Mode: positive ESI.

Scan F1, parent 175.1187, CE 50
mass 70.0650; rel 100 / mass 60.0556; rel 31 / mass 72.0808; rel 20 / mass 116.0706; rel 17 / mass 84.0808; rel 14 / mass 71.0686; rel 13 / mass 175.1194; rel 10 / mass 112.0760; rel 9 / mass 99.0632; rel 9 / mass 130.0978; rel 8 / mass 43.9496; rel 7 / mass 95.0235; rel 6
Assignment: The ion is C6H15N4O2+. Class: Carboxylic acids and derivatives. Possibly formed in the source. Observed at 15.2 min.
Fragment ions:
  m/z 70.0650 C4H8N+ (C2H7N3O2 lost)
  m/z 72.0808 C4H10N+ (C2H5N3O2 lost)
  m/z 84.0808 C5H10N+ (CH5N3O2 lost)
  m/z 95.0235 C4H3N2O+ (C2H12N2O lost)
  m/z 116.0706 C5H10NO2+ (CH5N3 lost)
  m/z 130.0978 C5H12N3O+ (CH3NO lost)
  m/z 175.1194 C6H15N4O2+ (precursor)

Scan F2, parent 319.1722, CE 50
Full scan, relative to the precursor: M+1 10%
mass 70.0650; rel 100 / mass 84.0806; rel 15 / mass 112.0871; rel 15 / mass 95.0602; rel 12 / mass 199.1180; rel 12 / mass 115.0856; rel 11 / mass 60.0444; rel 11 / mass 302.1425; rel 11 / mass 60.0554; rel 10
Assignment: C11H23N6O5+; most likely C11H22N6O5 as [M+H]+. No structure assigned. Class: Polypeptides. Observed at 15.2 min.
Fragment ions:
  m/z 60.0444 C2H6NO+
  m/z 70.0650 C4H8N+
  m/z 84.0806 C5H10N+
  m/z 95.0602 C5H7N2+
  m/z 112.0871 C5H10N3+
  m/z 199.1180 C8H15N4O2+ (C3H8N2O3 lost)
Possible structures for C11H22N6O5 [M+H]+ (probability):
  0.41 Arg-Ser-Gly, NC(N)=NCCCC(N)C(=O)NC(CO)C(=O)NCC(=O)O
  0.07 Ser-Arg-Gly, NC(N)=NCCCC(NC(=O)C(N)CO)C(=O)NCC(=O)O
  0.52 something else

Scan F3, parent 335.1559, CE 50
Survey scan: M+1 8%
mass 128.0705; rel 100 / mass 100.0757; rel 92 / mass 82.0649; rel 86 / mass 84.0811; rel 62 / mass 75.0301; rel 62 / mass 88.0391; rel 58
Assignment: Ion formula probably C12H23N4O7+. Observed at 15.3 min.
Fragment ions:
  m/z 82.0649 C5H8N+
  m/z 84.0811 C5H10N+
  m/z 88.0391 C3H6NO2+
  m/z 100.0757 C5H10NO+
  m/z 128.0705 C6H10NO2+

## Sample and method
MS platform: Thermo Orbitrap Exploris 240
Run type: pooled QC
This injection: material: Bacterial cells
Study: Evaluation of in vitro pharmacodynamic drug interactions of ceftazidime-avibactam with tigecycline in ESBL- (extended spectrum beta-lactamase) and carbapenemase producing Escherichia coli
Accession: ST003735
